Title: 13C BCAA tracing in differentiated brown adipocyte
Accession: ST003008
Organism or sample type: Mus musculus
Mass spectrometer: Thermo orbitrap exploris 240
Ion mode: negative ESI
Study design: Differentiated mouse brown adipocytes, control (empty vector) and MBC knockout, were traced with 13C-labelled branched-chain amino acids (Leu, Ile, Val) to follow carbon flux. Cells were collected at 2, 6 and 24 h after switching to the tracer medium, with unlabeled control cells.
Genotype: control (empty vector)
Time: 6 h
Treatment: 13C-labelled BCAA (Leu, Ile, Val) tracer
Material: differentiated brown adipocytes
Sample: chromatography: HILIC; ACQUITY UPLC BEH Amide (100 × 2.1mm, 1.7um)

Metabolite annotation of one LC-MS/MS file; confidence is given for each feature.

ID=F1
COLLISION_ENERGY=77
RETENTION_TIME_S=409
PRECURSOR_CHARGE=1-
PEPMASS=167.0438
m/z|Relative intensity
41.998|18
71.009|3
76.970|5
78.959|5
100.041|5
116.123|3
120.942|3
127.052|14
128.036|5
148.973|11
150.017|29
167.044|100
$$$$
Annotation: Likely formula C5H10N2O3 ([M+Na-2H]-, ion C5H8N2NaO3-). Class: Carboxylic acids and derivatives. Another ion of the same compound would help confirm this.
Assigned peaks: 41.998 = CNO-; 100.041 = C4H6NO2- (loss of CH2NNaO); 127.052 = C5H7N2O2- (loss of HNaO); 128.036 = C5H6NO3- (loss of H2NNa); 150.017 = C5H5NNaO3- (loss of NH3); 167.044 = precursor

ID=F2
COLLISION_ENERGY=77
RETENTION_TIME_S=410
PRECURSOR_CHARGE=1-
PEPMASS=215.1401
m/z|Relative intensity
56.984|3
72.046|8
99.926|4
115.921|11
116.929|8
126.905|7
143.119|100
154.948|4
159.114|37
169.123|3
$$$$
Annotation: Likely formula C10H20N2O3 ([M-H]-, ion C10H19N2O3-). Class: Carboxylic acids and derivatives.
Assigned peaks: 72.046 = C3H6NO-; 143.119 = C7H15N2O- (loss of C3H4O2); 159.114 = C7H15N2O2- (loss of C3H4O)

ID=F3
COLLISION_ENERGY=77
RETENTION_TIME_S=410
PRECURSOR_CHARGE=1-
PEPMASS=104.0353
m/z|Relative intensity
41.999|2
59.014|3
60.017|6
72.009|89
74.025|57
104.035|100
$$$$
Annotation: The ion is C3H6NO3-. Class: Carboxylic acids and derivatives.
Assigned peaks: 72.009 = C2H2NO2- (loss of CH4O); 74.025 = C2H4NO2- (loss of CH2O); 104.035 = precursor

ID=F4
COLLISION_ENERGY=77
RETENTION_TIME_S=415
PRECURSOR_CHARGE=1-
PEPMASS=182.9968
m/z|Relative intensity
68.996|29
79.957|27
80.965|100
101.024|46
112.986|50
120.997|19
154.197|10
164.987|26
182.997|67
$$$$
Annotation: The ion is C4H7O6S-.
Assigned peaks: 80.965 = HO3S-; 101.024 = C4H5O3- (loss of H2O3S); 120.997 = C3H5O3S- (loss of CH2O3); 164.987 = C4H5O5S- (loss of H2O); 182.997 = precursor

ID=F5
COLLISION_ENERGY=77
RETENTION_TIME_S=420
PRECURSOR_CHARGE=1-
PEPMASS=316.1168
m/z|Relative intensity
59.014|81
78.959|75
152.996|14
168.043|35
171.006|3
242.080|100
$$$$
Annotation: The ion is C10H23NO8P-. Class: Glycerophospholipids.
Assigned peaks: 59.014 = C2H3O2-; 78.959 = O3P-; 152.996 = C3H6O5P-; 168.043 = C4H11NO4P-; 242.080 = C7H17NO6P- (loss of C3H6O2)

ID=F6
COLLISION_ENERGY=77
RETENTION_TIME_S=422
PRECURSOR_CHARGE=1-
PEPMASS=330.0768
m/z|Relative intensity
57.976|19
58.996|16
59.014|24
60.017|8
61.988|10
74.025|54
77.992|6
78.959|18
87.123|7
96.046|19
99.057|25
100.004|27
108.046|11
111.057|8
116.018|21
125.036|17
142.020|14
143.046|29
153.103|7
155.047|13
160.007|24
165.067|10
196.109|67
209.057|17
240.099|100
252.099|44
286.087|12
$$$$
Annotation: The ion is C12H16N3O6S-. Class: Carboxylic acids and derivatives.
Assigned peaks: 57.976 = CNS-; 58.996 = C2H3S-; 59.014 = C2H3O2-; 74.025 = C2H4NO2-; 96.046 = C5H6NO-; 99.057 = C4H7N2O-; 100.004 = C3H2NO3-; 108.046 = C6H6NO-; 111.057 = C5H7N2O-; 116.018 = C4H6NOS-; 125.036 = C5H5N2O2-; 142.020 = C5H6N2OS-•; 143.046 = C5H7N2O3-; 153.103 = C8H13N2O-; 155.047 = C6H7N2O3-; 160.007 = C5H6NO3S-; 165.067 = C8H9N2O2-; 196.109 = C9H14N3O2-; 209.057 = C9H9N2O4-; 240.099 = C10H14N3O4- (loss of C2H2O2S); 252.099 = C11H14N3O4- (loss of CH2O2S); 286.087 = C11H16N3O4S- (loss of CO2)

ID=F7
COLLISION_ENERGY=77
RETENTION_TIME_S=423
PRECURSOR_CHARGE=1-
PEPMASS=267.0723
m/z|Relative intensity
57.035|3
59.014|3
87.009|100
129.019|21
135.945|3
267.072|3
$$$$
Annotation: The ion is C9H15O9-.
Assigned peaks: 87.009 = C3H3O3-; 129.019 = C5H5O4-; 267.072 = precursor

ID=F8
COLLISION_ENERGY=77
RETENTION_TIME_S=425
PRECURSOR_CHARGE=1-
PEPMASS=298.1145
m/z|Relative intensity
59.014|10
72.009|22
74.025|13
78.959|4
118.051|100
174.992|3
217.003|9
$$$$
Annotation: The ion is C10H20NO9-.
Assigned peaks: 59.014 = C2H3O2-; 72.009 = C2H2NO2-; 74.025 = C2H4NO2-; 118.051 = C4H8NO3-

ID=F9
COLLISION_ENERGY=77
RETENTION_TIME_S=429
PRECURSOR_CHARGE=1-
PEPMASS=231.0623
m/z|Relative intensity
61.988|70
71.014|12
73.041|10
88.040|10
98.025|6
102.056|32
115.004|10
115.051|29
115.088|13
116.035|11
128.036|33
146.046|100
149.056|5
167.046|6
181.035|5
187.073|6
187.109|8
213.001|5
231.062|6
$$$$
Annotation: The ion is C8H11N2O6-. Class: Carboxylic acids and derivatives.
Assigned peaks: 71.014 = C3H3O2-; 73.041 = C2H5N2O-; 88.040 = C3H6NO2-; 98.025 = C4H4NO2-; 102.056 = C4H8NO2-; 115.004 = C4H3O4-; 115.051 = C4H7N2O2-; 115.088 = C5H11N2O-; 116.035 = C4H6NO3-; 128.036 = C5H6NO3-; 146.046 = C5H8NO4- (loss of C3H3NO2); 149.056 = C4H9N2O4- (loss of C4H2O2); 167.046 = C7H7N2O3- (loss of CH2O2 + H2O); 187.073 = C7H11N2O4- (loss of CO2); 231.062 = precursor

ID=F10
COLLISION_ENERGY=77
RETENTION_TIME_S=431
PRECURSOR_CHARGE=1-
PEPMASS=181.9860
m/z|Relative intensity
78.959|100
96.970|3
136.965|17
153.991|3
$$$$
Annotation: Likely formula C3H6NO6P ([M-H]-, ion C3H5NO6P-). Class: Organic phosphoric acids and derivatives.
Ranked candidates for C3H6NO6P [M-H]-: 0.16 O=CNC(=O)COP(=O)(O)O (in silico); 0.84 not listed
Assigned peaks: 78.959 = O3P-; 136.965 = C2H2O5P- (loss of CH3NO)

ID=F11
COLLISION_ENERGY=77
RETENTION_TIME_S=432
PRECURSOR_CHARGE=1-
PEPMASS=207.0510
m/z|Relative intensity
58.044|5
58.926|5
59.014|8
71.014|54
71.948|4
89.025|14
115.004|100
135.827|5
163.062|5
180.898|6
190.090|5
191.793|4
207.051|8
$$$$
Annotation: The ion is C7H11O7-.
Assigned peaks: 59.014 = C2H3O2-; 71.014 = C3H3O2-; 89.025 = C3H5O3-; 115.004 = C4H3O4- (loss of C3H8O3); 163.062 = C6H11O5- (loss of CO2); 207.051 = precursor

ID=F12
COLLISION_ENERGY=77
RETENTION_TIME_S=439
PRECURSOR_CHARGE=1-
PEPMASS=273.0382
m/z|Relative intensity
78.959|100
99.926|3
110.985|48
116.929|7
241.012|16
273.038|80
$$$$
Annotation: Likely formula C7H15O9P ([M-H]-, ion C7H14O9P-).
Ranked candidates for C7H15O9P [M-H]-: 0.48 COP(=O)(O)OC1C(O)C(O)C(O)C(O)C1O; 0.09 COP(=O)(O)OC1OC(CO)C(O)C(O)C1O; 0.04 COC1C(O)C(O)C(O)C(O)C1OP(=O)(O)O; 0.39 not listed
Assigned peaks: 78.959 = O3P-; 110.985 = CH4O4P-; 241.012 = C6H10O8P- (loss of CH4O); 273.038 = precursor

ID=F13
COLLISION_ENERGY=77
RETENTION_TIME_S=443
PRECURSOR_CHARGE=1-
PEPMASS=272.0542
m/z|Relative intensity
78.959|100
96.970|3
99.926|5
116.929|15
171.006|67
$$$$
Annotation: Likely formula C7H16NO8P ([M-H]-, ion C7H15NO8P-).
Assigned peaks: 78.959 = O3P-; 171.006 = C3H8O6P-

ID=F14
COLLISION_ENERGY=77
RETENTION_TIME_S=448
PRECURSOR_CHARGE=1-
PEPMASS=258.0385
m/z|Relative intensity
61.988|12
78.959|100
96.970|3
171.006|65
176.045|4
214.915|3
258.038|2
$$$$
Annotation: The ion is C6H13NO8P-. Class: Glycerophospholipids.
Assigned peaks: 78.959 = O3P-; 171.006 = C3H8O6P- (loss of C3H5NO2); 258.038 = precursor

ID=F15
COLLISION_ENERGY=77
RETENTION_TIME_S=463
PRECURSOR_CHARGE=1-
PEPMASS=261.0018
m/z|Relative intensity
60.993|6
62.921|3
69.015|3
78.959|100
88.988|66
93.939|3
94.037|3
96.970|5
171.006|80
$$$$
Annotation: Tentative composition C5H10O10P-.
Assigned peaks: 60.993 = CHO3-; 78.959 = O3P-; 88.988 = C2HO4-; 96.970 = H2O4P-; 171.006 = C3H8O6P- (loss of C2H2O4)

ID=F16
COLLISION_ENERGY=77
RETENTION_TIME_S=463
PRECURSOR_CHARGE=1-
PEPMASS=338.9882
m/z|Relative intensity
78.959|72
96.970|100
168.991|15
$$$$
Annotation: The ion is C6H13O12P2-.
Ranked candidates: 0.30 1,6-di-O-phosphono-fructose, O=C(COP(=O)(O)O)C(O)C(O)C(O)COP(=O)(O)O as [M-H]-; 0.20 Dihydroxyacetone phosphate, O=C(CO)COP(=O)(O)O as [2M-H]-; 0.15 Fosfructose, O=P(O)(O)OCC1OC(O)(COP(=O)(O)O)C(O)C1O as [M-H]-; 0.35 not listed
Assigned peaks: 78.959 = O3P-; 96.970 = H2O4P-; 168.991 = C3H6O6P-

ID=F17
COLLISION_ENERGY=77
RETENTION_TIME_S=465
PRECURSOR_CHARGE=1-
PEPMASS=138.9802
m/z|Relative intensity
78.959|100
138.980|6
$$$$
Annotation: The ion is C2H4O5P-.
Assigned peaks: 78.959 = O3P- (loss of C2H4O2); 138.980 = precursor

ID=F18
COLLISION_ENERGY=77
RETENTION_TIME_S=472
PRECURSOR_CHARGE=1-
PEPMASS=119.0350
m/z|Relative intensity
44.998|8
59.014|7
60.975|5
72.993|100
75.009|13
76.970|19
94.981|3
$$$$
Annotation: The ion is C4H7O4-.
Assigned peaks: 44.998 = CHO2- (loss of C3H6O2); 59.014 = C2H3O2- (loss of C2H4O2); 72.993 = C2HO3- (loss of C2H6O); 75.009 = C2H3O3- (loss of C2H4O)

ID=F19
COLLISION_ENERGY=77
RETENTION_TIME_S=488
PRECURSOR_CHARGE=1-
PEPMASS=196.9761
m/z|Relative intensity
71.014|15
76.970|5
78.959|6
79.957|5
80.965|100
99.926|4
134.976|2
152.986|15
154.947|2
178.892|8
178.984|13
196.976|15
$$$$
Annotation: Likely formula C4H6O7S ([M-H]-, ion C4H5O7S-).
Ranked candidates for C4H6O7S [M-H]-: 0.38 Sulfosuccinic acid, O=C(O)CC(C(=O)O)S(=O)(=O)O; 0.09 2-(sulfomethyl)propanedioic acid, O=C(O)C(CS(=O)(=O)O)C(=O)O; 0.03 2-hydroxy-3-oxo-2-sulfobutanoic acid, CC(=O)C(O)(C(=O)O)S(=O)(=O)O; 0.50 not listed
Assigned peaks: 71.014 = C3H3O2-; 76.970 = CHO2S-; 80.965 = HO3S-; 152.986 = C3H5O5S- (loss of CO2); 196.976 = precursor

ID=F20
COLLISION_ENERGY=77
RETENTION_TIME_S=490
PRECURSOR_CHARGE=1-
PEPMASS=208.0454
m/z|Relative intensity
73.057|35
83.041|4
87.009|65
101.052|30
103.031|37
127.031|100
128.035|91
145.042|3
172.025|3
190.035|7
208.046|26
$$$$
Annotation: Unknown.

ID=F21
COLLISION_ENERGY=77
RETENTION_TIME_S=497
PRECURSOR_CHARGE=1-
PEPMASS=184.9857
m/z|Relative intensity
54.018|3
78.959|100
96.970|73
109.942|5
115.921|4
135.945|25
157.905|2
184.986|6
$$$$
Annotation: The ion is C3H6O7P-.
Assigned peaks: 78.959 = O3P-; 96.970 = H2O4P- (loss of C3H4O3); 184.986 = precursor

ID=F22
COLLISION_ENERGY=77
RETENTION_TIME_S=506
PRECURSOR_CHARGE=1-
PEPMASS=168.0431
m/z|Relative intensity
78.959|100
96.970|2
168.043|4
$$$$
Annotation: Likely formula C4H12NO4P ([M-H]-, ion C4H11NO4P-).
Ranked candidates for C4H12NO4P [M-H]-: 0.46 Demanyl phosphate, CN(C)CCOP(=O)(O)O; 0.09 2-(ethylamino)ethyl dihydrogen phosphate, CCNCCOP(=O)(O)O; 0.03 (2-amino-2-methylpropyl) dihydrogen phosphate, CC(C)(N)COP(=O)(O)O; 0.42 not listed
Assigned peaks: 78.959 = O3P- (loss of C4H11NO); 168.043 = precursor
